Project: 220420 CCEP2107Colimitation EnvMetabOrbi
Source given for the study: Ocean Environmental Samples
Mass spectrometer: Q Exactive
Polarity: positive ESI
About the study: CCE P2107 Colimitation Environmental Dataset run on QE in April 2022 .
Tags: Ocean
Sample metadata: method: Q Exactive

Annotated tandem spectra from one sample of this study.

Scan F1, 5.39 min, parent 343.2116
107.0856 (57%) = C8H11+
139.0754 (69%) = C8H11O2+
149.0963 (68%) = C10H13O+
179.1067 (100%) = C11H15O2+
195.1379 (49%) = C12H19O2+
205.1225 (82%)
217.1589 (75%) = C15H21O+
221.1538 (76%) = C14H21O2+
245.1538 (70%) = C16H21O2+
251.1279 (66%)
261.1851 (56%) = C17H25O2+
263.1644 (56%) = C16H23O3+
289.1797 (63%) = C18H25O3+
307.1904 (59%) = C18H27O4+
Call: Likely formula C18H30O6 ([M+H]+, ion C18H31O6+).

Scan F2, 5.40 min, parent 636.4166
81.0701 (10%) = C6H9+
87.0443 (17%) = C4H7O2+
89.0598 (100%) = C4H9O2+
99.0806 (19%) = C6H11O+
131.0705 (5%) = C6H11O3+
133.0860 (99%) = C6H13O3+
143.1069 (9%) = C8H15O2+
151.0968 (4%) = C6H15O4+
177.1124 (18%) = C8H17O4+
187.1329 (4%) = C10H19O3+
195.1221 (4%) = C8H19O5+
231.1597 (9%) = C12H23O4+
239.1490 (4%) = C10H23O6+
619.3892 (8%) = C28H59O14+
Call: Likely formula C28H58O14 ([M+NH4]+, ion C28H62NO14+).

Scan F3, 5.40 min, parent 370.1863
89.0598 (8%) = C4H9O2+
115.0755 (5%) = C6H11O2+
117.0547 (100%) = C5H9O3+
127.0754 (25%) = C7H11O2+
161.0811 (22%) = C7H13O4+
229.1226 (5%) = C15H17O2+
271.1336 (6%) = C17H19O3+
275.1284 (6%) = C16H19O4+
289.1443 (11%) = C17H21O4+
307.1548 (7%) = C17H23O5+
317.1393 (11%) = C18H21O5+
335.1125 (6%)
335.1500 (19%) = C18H23O6+
353.1609 (14%)
Call: Likely formula C18H24O7 ([M+NH4]+, ion C18H28NO7+).

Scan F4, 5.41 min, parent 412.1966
271.1328 (23%) = C17H19O3+
285.1485 (27%) = C18H21O3+
299.1278 (22%) = C18H19O4+
303.1590 (21%) = C18H23O4+
313.1433 (35%) = C19H21O4+
317.1382 (29%) = C18H21O5+
331.1540 (52%) = C19H23O5+
341.1380 (20%) = C20H21O5+
349.1273 (19%)
349.1647 (36%) = C19H25O6+
359.1487 (56%) = C20H23O6+
377.1214 (24%)
377.1595 (100%) = C20H25O7+
395.1700 (54%) = C20H27O8+
Call: Likely formula C20H26O8 ([M+NH4]+, ion C20H30NO8+).

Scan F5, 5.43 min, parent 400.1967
190.1590 (48%) = C13H20N+
259.1329 (28%) = C16H19O3+
273.1483 (26%) = C17H21O3+
287.1277 (33%) = C17H19O4+
301.1434 (40%) = C18H21O4+
305.1384 (31%) = C17H21O5+
319.1540 (59%) = C18H23O5+
333.1335 (25%) = C18H21O6+
337.1276 (27%) = C17H21O7+
337.1649 (34%) = C18H25O6+
347.1489 (61%) = C19H23O6+
365.1216 (34%)
365.1596 (100%) = C19H25O7+
383.1703 (46%) = C19H27O8+
Call: The ion is C19H30NO8+.

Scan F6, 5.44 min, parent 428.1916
89.0598 (40%) = C4H9O2+
115.0754 (100%) = C6H11O2+
127.0754 (25%) = C7H11O2+
133.0860 (27%) = C6H13O3+
155.1068 (70%) = C9H15O2+
287.1280 (25%) = C17H19O4+
315.1226 (25%) = C18H19O5+
329.1382 (28%) = C19H21O5+
333.1333 (30%) = C18H21O6+
347.1488 (42%) = C19H23O6+
365.1597 (29%) = C19H25O7+
375.1436 (43%) = C20H23O7+
393.1543 (70%) = C20H25O8+
411.1646 (32%) = C20H27O9+
Call: Likely formula C20H26O9 ([M+NH4]+, ion C20H30NO9+).

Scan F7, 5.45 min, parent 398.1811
117.0547 (47%) = C5H9O3+
141.0910 (38%) = C8H13O2+
271.1330 (26%) = C17H19O3+
289.1437 (25%) = C17H21O4+
299.1279 (28%) = C18H19O4+
303.1229 (32%) = C17H19O5+
317.1382 (57%) = C18H21O5+
335.1489 (48%) = C18H23O6+
345.1329 (42%) = C19H21O6+
345.1702 (36%)
349.1281 (24%) = C18H21O7+
363.1437 (100%) = C19H23O7+
363.1815 (39%)
381.1544 (66%) = C19H25O8+
Call: Likely formula C19H24O8 ([M+NH4]+, ion C19H28NO8+).

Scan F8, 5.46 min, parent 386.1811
155.0704 (35%) = C8H11O3+
186.1044 (49%) = C13H14O+•
216.1960 (54%)
245.1174 (29%) = C15H17O3+
273.1121 (33%) = C16H17O4+
287.1278 (31%) = C17H19O4+
291.1226 (38%) = C16H19O5+
305.1383 (58%) = C17H21O5+
319.1176 (29%) = C17H19O6+
323.1490 (44%) = C17H23O6+
333.1329 (54%) = C18H21O6+
350.1286 (31%)
351.1437 (100%) = C18H23O7+
369.1540 (51%) = C18H25O8+
Call: The ion is C18H28NO8+.

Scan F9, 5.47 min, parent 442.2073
283.1327 (32%) = C18H19O3+
301.1435 (34%) = C18H21O4+
329.1383 (47%) = C19H21O5+
343.1540 (47%) = C20H23O5+
347.1492 (38%) = C19H23O6+
361.1272 (35%)
361.1648 (57%) = C20H25O6+
371.1483 (32%) = C21H23O6+
375.1442 (39%) = C20H23O7+
379.1383 (33%) = C19H23O8+
389.1593 (77%) = C21H25O7+
407.1307 (39%)
407.1701 (100%) = C21H27O8+
425.1895 (38%)
Call: Likely formula C21H28O9 ([M+NH4]+, ion C21H32NO9+).

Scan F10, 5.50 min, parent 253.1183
133.0759 (5%) = C8H9N2+
161.0710 (68%) = C9H9N2O+
189.0659 (11%) = C10H9N2O2+
193.0978 (10%) = C10H13N2O2+
194.1049 (6%)
221.0922 (100%) = C11H13N2O3+
235.1329 (3%)
253.1184 (71%) = precursor
Call: Likely formula C12H16N2O4 ([M+H]+, ion C12H17N2O4+).
Ranked candidates for C12H16N2O4 [M+H]+: 11% methyl 3-[5-(3-methoxy-3-oxopropyl)pyrazin-2-yl]propanoate, COC(=O)CCc1cnc(CCC(=O)OC)cn1 | 89% something else

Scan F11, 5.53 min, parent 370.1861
117.0547 (100%) = C5H9O3+
131.0704 (19%) = C6H11O3+
229.1226 (15%) = C15H17O2+
243.1385 (14%) = C16H19O2+
245.1541 (13%) = C16H21O2+
271.1334 (16%) = C17H19O3+
275.1283 (16%) = C16H19O4+
289.1440 (35%) = C17H21O4+
307.1545 (25%) = C17H23O5+
317.1389 (36%) = C18H21O5+
335.1125 (17%)
335.1496 (70%) = C18H23O6+
353.1227 (15%)
353.1603 (48%) = C18H25O7+
Call: Likely formula C18H24O7 ([M+NH4]+, ion C18H28NO7+).

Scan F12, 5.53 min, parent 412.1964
271.1330 (25%) = C17H19O3+
285.1486 (26%) = C18H21O3+
299.1280 (23%) = C18H19O4+
303.1592 (20%) = C18H23O4+
313.1435 (33%) = C19H21O4+
317.1383 (29%) = C18H21O5+
331.1540 (54%) = C19H23O5+
345.1335 (19%) = C19H21O6+
349.1649 (36%) = C19H25O6+
359.1488 (54%) = C20H23O6+
363.1443 (20%) = C19H23O7+
377.1215 (20%)
377.1597 (100%) = C20H25O7+
395.1703 (60%) = C20H27O8+
Call: Likely formula C20H26O8 ([M+NH4]+, ion C20H30NO8+).

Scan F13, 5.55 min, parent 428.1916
117.0547 (46%) = C5H9O3+
127.0754 (100%) = C7H11O2+
287.1270 (7%)
301.1422 (6%)
315.1216 (7%)
329.1372 (7%)
333.1321 (8%)
347.1474 (10%)
361.1267 (6%)
365.1580 (8%)
375.1422 (10%)
379.1371 (6%)
393.1525 (18%)
411.1645 (9%) = C20H27O9+
Call: Likely formula C20H26O9 ([M+NH4]+, ion C20H30NO9+).

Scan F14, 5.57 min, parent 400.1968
259.1329 (30%) = C16H19O3+
273.1484 (25%) = C17H21O3+
287.1279 (38%) = C17H19O4+
301.1433 (40%) = C18H21O4+
305.1384 (38%) = C17H21O5+
319.1539 (58%) = C18H23O5+
333.1334 (29%) = C18H21O6+
337.1647 (37%) = C18H25O6+
347.1487 (64%) = C19H23O6+
347.1860 (43%)
351.1440 (28%) = C18H23O7+
365.1217 (30%)
365.1595 (100%) = C19H25O7+
383.1700 (44%) = C19H27O8+
Call: Likely formula C19H26O8 ([M+NH4]+, ion C19H30NO8+).

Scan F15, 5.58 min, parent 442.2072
89.0599 (41%) = C4H9O2+
127.0754 (48%) = C7H11O2+
133.0860 (42%) = C6H13O3+
155.1066 (58%) = C9H15O2+
187.0965 (70%) = C9H15O4+
329.1384 (46%) = C19H21O5+
343.1542 (53%) = C20H23O5+
347.1492 (43%) = C19H23O6+
361.1649 (58%) = C20H25O6+
375.1445 (39%) = C20H23O7+
389.1595 (81%) = C21H25O7+
407.1311 (38%)
407.1701 (100%) = C21H27O8+
425.1873 (45%)
Call: Likely formula C21H28O9 ([M+NH4]+, ion C21H32NO9+).

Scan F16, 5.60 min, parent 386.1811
245.1175 (31%) = C15H17O3+
259.1327 (25%) = C16H19O3+
273.1121 (28%) = C16H17O4+
287.1278 (28%) = C17H19O4+
291.1227 (41%) = C16H19O5+
305.1381 (55%) = C17H21O5+
319.1175 (31%) = C17H19O6+
323.1489 (46%) = C17H23O6+
333.1328 (52%) = C18H21O6+
333.1699 (32%)
337.1281 (32%) = C17H21O7+
351.1437 (100%) = C18H23O7+
351.1810 (32%)
369.1540 (47%) = C18H25O8+
Call: Likely formula C18H24O8 ([M+NH4]+, ion C18H28NO8+).

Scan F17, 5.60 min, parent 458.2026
117.0547 (100%) = C5H9O3+
131.0705 (66%) = C6H11O3+
133.0861 (40%) = C6H13O3+
299.1282 (26%) = C18H19O4+
317.1386 (30%) = C18H21O5+
345.1333 (36%) = C19H21O6+
359.1487 (34%) = C20H23O6+
363.1441 (35%) = C19H23O7+
377.1593 (45%) = C20H25O7+
391.1371 (35%)
405.1539 (50%) = C21H25O8+
409.1490 (26%) = C20H25O9+
423.1633 (66%)
441.1758 (27%) = C21H29O10+
Call: Likely formula C21H28O10 ([M+NH4]+, ion C21H32NO10+).

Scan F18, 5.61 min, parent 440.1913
299.1281 (27%) = C18H19O4+
327.1225 (31%) = C19H19O5+
341.1380 (29%) = C20H21O5+
341.1754 (31%)
345.1334 (37%) = C19H21O6+
359.1487 (55%) = C20H23O6+
359.1868 (28%)
377.1595 (46%) = C20H25O7+
387.1428 (51%)
387.1820 (44%)
391.1378 (29%)
405.1541 (100%) = C21H25O8+
405.1938 (46%)
423.1609 (63%)
Call: Likely formula C21H26O9 ([M+NH4]+, ion C21H30NO9+).

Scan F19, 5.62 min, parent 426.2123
285.1485 (34%) = C18H21O3+
313.1436 (39%) = C19H21O4+
327.1593 (50%) = C20H23O4+
331.1174 (32%) = C18H19O6+
331.1543 (35%) = C19H23O5+
345.1329 (44%) = C19H21O6+
345.1700 (59%) = C20H25O5+
363.1436 (51%) = C19H23O7+
363.1814 (30%) = C20H27O6+
373.1650 (75%) = C21H25O6+
391.1375 (82%)
391.1758 (100%) = C21H27O7+
409.1484 (54%)
409.1869 (50%) = C21H29O8+
Call: Likely formula C21H28O8 ([M+NH4]+, ion C21H32NO8+).

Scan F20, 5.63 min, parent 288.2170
84.0446 (5%) = C4H6NO+
102.0550 (11%) = C4H8NO2+
116.0707 (54%) = C5H10NO2+
130.0863 (28%) = C6H12NO2+
153.0912 (2%)
176.0918 (7%) = C7H14NO4+
193.0861 (2%)
214.1803 (59%) = C12H24NO2+
228.1960 (43%) = C13H26NO2+
253.1797 (2%)
288.2171 (100%) = precursor
Call: The ion is C15H30NO4+.

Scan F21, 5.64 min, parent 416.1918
257.1172 (30%) = C16H17O3+
275.1277 (33%) = C16H19O4+
303.1227 (51%) = C17H19O5+
317.1381 (41%) = C18H21O5+
321.1334 (59%) = C17H21O6+
331.1174 (31%) = C18H19O6+
335.1488 (65%) = C18H23O6+
349.1280 (46%) = C18H21O7+
353.1595 (48%) = C18H25O7+
363.1432 (67%) = C19H23O7+
363.1810 (43%)
367.1384 (48%) = C18H23O8+
381.1541 (100%) = C19H25O8+
399.1645 (35%) = C19H27O9+
Call: Likely formula C19H26O9 ([M+NH4]+, ion C19H30NO9+).

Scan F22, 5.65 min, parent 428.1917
287.1281 (36%) = C17H19O4+
301.1434 (32%) = C18H21O4+
315.1227 (41%) = C18H19O5+
329.1383 (38%) = C19H21O5+
333.1333 (50%) = C18H21O6+
347.1490 (68%) = C19H23O6+
361.1280 (39%) = C19H21O7+
365.1595 (49%) = C19H25O7+
375.1435 (66%) = C20H23O7+
375.1814 (39%)
379.1392 (39%) = C19H23O8+
393.1543 (100%) = C20H25O8+
393.1931 (36%)
411.1633 (53%)
Call: Likely formula C20H26O9 ([M+NH4]+, ion C20H30NO9+).

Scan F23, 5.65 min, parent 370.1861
117.0547 (21%) = C5H9O3+
229.1225 (25%) = C15H17O2+
243.1381 (23%) = C16H19O2+
257.1175 (21%) = C16H17O3+
271.1330 (22%) = C17H19O3+
275.1277 (26%) = C16H19O4+
289.1435 (52%) = C17H21O4+
293.1383 (21%) = C16H21O5+
303.1230 (21%) = C17H19O5+
307.1539 (41%) = C17H23O5+
317.1383 (52%) = C18H21O5+
321.1335 (24%) = C17H21O6+
335.1490 (100%) = C18H23O6+
353.1596 (69%) = C18H25O7+
Call: Likely formula C18H24O7 ([M+NH4]+, ion C18H28NO7+).

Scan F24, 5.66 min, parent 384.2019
89.0598 (17%) = C4H9O2+
101.0598 (100%) = C5H9O2+
113.0598 (16%) = C6H9O2+
117.0547 (35%) = C5H9O3+
129.0911 (80%) = C7H13O2+
133.0860 (15%) = C6H13O3+
303.1231 (9%) = C17H19O5+
303.1595 (14%) = C18H23O4+
321.1335 (10%) = C17H21O6+
331.1545 (15%) = C19H23O5+
349.1279 (18%)
349.1653 (23%) = C19H25O6+
367.1382 (13%)
367.1761 (13%) = C19H27O7+
Call: Likely formula C19H26O7 ([M+NH4]+, ion C19H30NO7+).

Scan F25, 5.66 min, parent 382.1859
99.0442 (31%) = C5H7O2+
117.0546 (43%) = C5H9O3+
241.1226 (21%) = C16H17O2+
255.1381 (24%) = C17H19O2+
283.1327 (26%) = C18H19O3+
287.1277 (25%) = C17H19O4+
301.1433 (53%) = C18H21O4+
305.1387 (22%) = C17H21O5+
319.1541 (46%) = C18H23O5+
329.1382 (45%) = C19H21O5+
329.1750 (24%)
347.1489 (100%) = C19H23O6+
347.1861 (32%)
365.1595 (84%) = C19H25O7+
Call: The ion is C19H28NO7+.

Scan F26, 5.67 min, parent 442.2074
113.0598 (38%) = C6H9O2+
155.0705 (38%) = C8H11O3+
187.0966 (100%) = C9H15O4+
301.1436 (36%) = C18H21O4+
329.1385 (47%) = C19H21O5+
343.1541 (48%) = C20H23O5+
347.1494 (43%) = C19H23O6+
361.1650 (59%) = C20H25O6+
375.1443 (42%) = C20H23O7+
379.1754 (36%) = C20H27O7+
389.1594 (73%) = C21H25O7+
407.1310 (32%)
407.1701 (95%) = C21H27O8+
425.1875 (42%)
Call: Likely formula C21H28O9 ([M+NH4]+, ion C21H32NO9+).

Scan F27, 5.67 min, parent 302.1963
139.0754 (27%) = C8H11O2+
165.0911 (32%) = C10H13O2+
175.1482 (20%) = C13H19+
193.0860 (12%)
195.1380 (29%) = C12H19O2+
203.1432 (43%) = C14H19O+
211.0966 (22%)
221.1538 (79%) = C14H21O2+
227.1279 (10%) = C12H19O4+
231.1381 (20%) = C15H19O2+
241.1435 (22%) = C13H21O4+
249.1487 (50%) = C15H21O3+
267.1592 (100%) = C15H23O4+
285.1696 (24%) = C15H25O5+
Call: Likely formula C15H24O5 ([M+NH4]+, ion C15H28NO5+).

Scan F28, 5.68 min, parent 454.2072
267.1382 (22%)
295.1328 (24%) = C19H19O3+
313.1433 (30%) = C19H21O4+
327.1591 (27%) = C20H23O4+
341.1383 (35%) = C20H21O5+
355.1539 (40%) = C21H23O5+
359.1493 (32%) = C20H23O6+
373.1647 (60%) = C21H25O6+
387.1436 (28%) = C21H23O7+
391.1756 (42%) = C21H27O7+
401.1592 (66%) = C22H25O7+
405.1577 (23%)
419.1706 (100%) = C22H27O8+
437.1851 (55%)
Call: Likely formula C22H28O9 ([M+NH4]+, ion C22H32NO9+). Class: Prenol lipids.

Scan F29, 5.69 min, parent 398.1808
257.1175 (24%) = C16H17O3+
289.1437 (26%) = C17H21O4+
299.1280 (24%) = C18H19O4+
299.1643 (29%)
303.1228 (32%) = C17H19O5+
317.1383 (54%) = C18H21O5+
317.1751 (38%)
335.1489 (47%) = C18H23O6+
345.1328 (41%) = C19H21O6+
345.1702 (43%)
349.1283 (30%) = C18H21O7+
363.1438 (100%) = C19H23O7+
363.1814 (48%)
381.1543 (64%) = C19H25O8+
Call: Likely formula C19H24O8 ([M+NH4]+, ion C19H28NO8+).

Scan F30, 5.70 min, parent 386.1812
245.1174 (31%) = C15H17O3+
259.1330 (28%) = C16H19O3+
273.1123 (33%) = C16H17O4+
287.1278 (30%) = C17H19O4+
291.1228 (39%) = C16H19O5+
305.1385 (55%) = C17H21O5+
319.1177 (31%) = C17H19O6+
323.1490 (45%) = C17H23O6+
333.1330 (50%) = C18H21O6+
333.1701 (31%)
337.1284 (39%) = C17H21O7+
351.1437 (100%) = C18H23O7+
351.1811 (29%)
369.1541 (53%) = C18H25O8+
Call: Likely formula C18H24O8 ([M+NH4]+, ion C18H28NO8+).

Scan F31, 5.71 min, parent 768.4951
81.0701 (6%) = C6H9+
87.0443 (14%) = C4H7O2+
89.0598 (100%) = C4H9O2+
99.0805 (15%) = C6H11O+
113.0961 (5%) = C7H13O+
131.0705 (5%) = C6H11O3+
133.0860 (79%) = C6H13O3+
143.1070 (5%) = C8H15O2+
177.1121 (18%) = C8H17O4+
231.1591 (5%) = C12H23O4+
239.1492 (5%) = C10H23O6+
Call: Likely formula C34H70O17 ([M+NH4]+, ion C34H74NO17+). Class: Organooxygen compounds.
Ranked candidates for C34H70O17 [M+NH4]+: 7% CCC(CO)(COCCOCCOCCOCCOCCOCCOCCO)COCCOCCOCCOCCOCCOCCOCCO (in silico) | 4% CCC(COCCOCCOCCOCCO)(COCCOCCOCCOCCOCCO)COCCOCCOCCOCCOCCO (in silico) | 89% something else

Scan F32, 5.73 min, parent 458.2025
89.0598 (34%) = C4H9O2+
115.0755 (30%) = C6H11O2+
117.0547 (100%) = C5H9O3+
127.0754 (46%) = C7H11O2+
133.0860 (45%) = C6H13O3+
161.0811 (14%) = C7H13O4+
173.1175 (13%) = C9H17O3+
191.1279 (14%) = C9H19O4+
345.1338 (15%) = C19H21O6+
363.1444 (14%) = C19H23O7+
377.1602 (18%) = C20H25O7+
405.1547 (20%) = C21H25O8+
409.1489 (13%) = C20H25O9+
423.1625 (23%)
Call: Likely formula C21H28O10 ([M+NH4]+, ion C21H32NO10+).

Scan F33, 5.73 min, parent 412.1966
271.1331 (27%) = C17H19O3+
285.1487 (26%) = C18H21O3+
299.1281 (27%) = C18H19O4+
303.1594 (22%) = C18H23O4+
313.1434 (35%) = C19H21O4+
317.1385 (36%) = C18H21O5+
331.1542 (60%) = C19H23O5+
335.1493 (22%) = C18H23O6+
345.1337 (25%) = C19H21O6+
349.1649 (40%) = C19H25O6+
359.1490 (60%) = C20H23O6+
363.1448 (27%) = C19H23O7+
377.1597 (100%) = C20H25O7+
395.1704 (63%) = C20H27O8+
Call: Likely formula C20H26O8 ([M+NH4]+, ion C20H30NO8+).
